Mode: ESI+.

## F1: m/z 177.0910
79.0540 ... 3, 91.0540 ... 43 = C7H7+, 93.0696 ... 3, 95.0490 ... 3, 103.0541 ... 4 = C8H7+, 105.0696 ... 3, 115.0541 ... 33 = C9H7+, 116.0619 ... 5, 117.0697 ... 100 = C9H9+, 119.0490 ... 3, 119.0856 ... 3, 121.0647 ... 18 = C8H9O+, 131.0854 ... 3, 133.0647 ... 4 = C9H9O+, 134.0725 ... 4, 145.0647 ... 24 = C10H9O+, 162.0676 ... 3, 177.0913 ... 2 = precursor
ID: Composition C11H13O2+; not identified further. Eluted at 10.6 min.

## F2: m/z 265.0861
55.0177 ... 3, 105.0334 ... 4, 167.0854 ... 6 = C13H11+, 168.0565 ... 5, 173.0598 ... 20, 181.1024 ... 3, 190.0769 ... 3, 191.0855 ... 72 = C15H11+, 195.0792 ... 3 = C14H11O+, 201.0692 ... 4 = C16H9+, 209.0968 ... 7, 218.0730 ... 4, 219.0807 ... 100 = C16H11O+, 224.0466 ... 3, 237.0909 ... 27 = C16H13O2+, 247.0755 ... 40 = C17H11O2+, 250.0621 ... 14 = C16H10O3+•, 265.0862 ... 17 = precursor
ID: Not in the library, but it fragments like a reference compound (C=C1COc2c1c(O)c(O)c1c2ccc2c(C)cccc21) offset by -14.0157 = -CH2. Formula C17H12O3, [M+H]+. The link is tentative. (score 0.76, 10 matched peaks). Eluted at 10.5 min.

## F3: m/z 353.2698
67.0540 ... 94 = C5H7+, 68.0573 ... 25, 79.0540 ... 32 = C6H7+, 81.0696 ... 100 = C6H9+, 82.0730 ... 34, 93.0696 ... 57 = C7H9+, 94.0730 ... 24, 95.0853 ... 69 = C7H11+, 96.0887 ... 39, 107.0853 ... 37 = C8H11+, 109.1009 ... 37 = C8H13+, 110.1045 ... 25, 121.1010 ... 33 = C9H13+, 123.1170 ... 23 = C9H15+, 131.0854 ... 24 = C10H11+, 135.1167 ... 23 = C10H15+, 136.1201 ... 23, 313.1310 ... 25
ID: Tentative composition C21H37O4+. Another ion of the same compound would help confirm this. Eluted at 10.6 min.

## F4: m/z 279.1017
167.0856 ... 18 = C13H11+, 181.1013 ... 14 = C14H13+, 190.0779 ... 16 = C15H10+•, 205.1012 ... 32 = C16H13+, 218.0729 ... 15 = C16H10O+•, 219.0571 ... 21, 219.0813 ... 14, 222.0677 ... 25 = C15H10O2+•, 223.0759 ... 14, 223.1121 ... 17 = C16H15O+, 233.0966 ... 48 = C17H13O+, 236.0837 ... 31, 250.0628 ... 44 = C16H10O3+•, 251.0710 ... 45, 251.1070 ... 100 = C17H15O2+, 261.0917 ... 19, 264.0786 ... 20 = C17H12O3+•, 279.1006 ... 37 = precursor
ID: Composition C18H15O3+; not identified further. Eluted at 10.5 min.

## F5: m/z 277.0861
68.9968 ... 26 = C3HO2+, 103.0541 ... 34 = C8H7+, 131.0492 ... 18 = C9H7O+, 147.0441 ... 11 = C9H7O2+, 166.0774 ... 7, 178.0781 ... 10, 179.0858 ... 43 = C14H11+, 191.0858 ... 22 = C15H11+, 193.1010 ... 8 = C15H13+, 202.0781 ... 18 = C16H10+•, 203.0858 ... 100 = C16H11+, 207.0808 ... 15 = C15H11O+, 221.0962 ... 14 = C16H13O+, 231.0812 ... 61, 234.0684 ... 9, 249.0919 ... 27, 259.0763 ... 17, 277.0868 ... 36 = precursor
ID: Composition C18H13O3+; not identified further. Eluted at 10.5 min.

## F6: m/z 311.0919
91.0540 ... 36 = C7H7+, 119.0490 ... 70 = C8H7O+, 125.0596 ... 13 = C7H9O2+, 128.0619 ... 20 = C10H8+•, 131.0854 ... 26 = C10H11+, 141.0699 ... 15 = C11H9+, 143.0855 ... 29 = C11H11+, 144.0569 ... 15 = C10H8O+•, 145.0648 ... 19 = C10H9O+, 147.0440 ... 99 = C9H7O2+, 153.0545 ... 85 = C8H9O3+, 159.0804 ... 100 = C11H11O+, 164.0833 ... 14, 171.0806 ... 27 = C12H11O+, 250.0628 ... 27 = C16H10O3+•, 251.0710 ... 13, 251.1071 ... 27, 267.0657 ... 14
ID: Composition C18H15O5+; not identified further. Eluted at 10.3 min.

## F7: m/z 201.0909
55.9342 ... 48, 69.0332 ... 35 = C4H5O+, 72.9368 ... 15, 90.9474 ... 19, 105.0695 ... 15 = C8H9+, 113.9635 ... 33, 115.0541 ... 31 = C9H7+, 128.0618 ... 100 = C10H8+•, 130.0775 ... 24 = C10H10+•, 131.0489 ... 21 = C9H7O+, 141.0697 ... 67 = C11H9+, 143.0855 ... 21 = C11H11+, 158.0724 ... 72 = C11H10O+•, 169.0649 ... 22 = C12H9O+, 170.0727 ... 32 = C12H10O+•, 173.0963 ... 50 = C12H13O+, 186.0677 ... 41 = C12H10O2+•, 201.0910 ... 48 = precursor
ID: Tentative composition C13H13O2+. Eluted at 10.6 min.

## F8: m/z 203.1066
55.0178 ... 24 = C3H3O+, 91.0542 ... 14 = C7H7+, 105.0698 ... 28 = C8H9+, 115.0542 ... 21 = C9H7+, 117.0699 ... 13 = C9H9+, 128.0620 ... 82 = C10H8+•, 129.0699 ... 18 = C10H9+, 131.0490 ... 13 = C9H7O+, 143.0857 ... 100 = C11H11+, 145.0651 ... 14 = C10H9O+, 147.0804 ... 13 = C10H11O+, 153.0700 ... 28 = C12H9+, 160.0885 ... 27 = C11H12O+•, 161.0599 ... 66 = C10H9O2+, 162.0677 ... 13 = C10H10O2+•, 171.0808 ... 66 = C12H11O+, 175.1121 ... 48 = C12H15O+, 203.1071 ... 52 = precursor
ID: Composition C13H15O2+; not identified further. Eluted at 10.6 min.

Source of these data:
Organism or sample type: Piper
MS platform: Orbitrap ID-X
Preparation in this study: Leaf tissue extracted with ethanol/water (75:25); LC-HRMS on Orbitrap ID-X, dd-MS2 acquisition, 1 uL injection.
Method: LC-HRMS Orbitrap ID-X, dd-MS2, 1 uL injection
Material: leaf
Extract: ethanol/water 75:25
Title: Piper Plants LC-HRMS Screening
Tags: Piper, Plants, DDA Acquisition, Alkaloids
MassIVE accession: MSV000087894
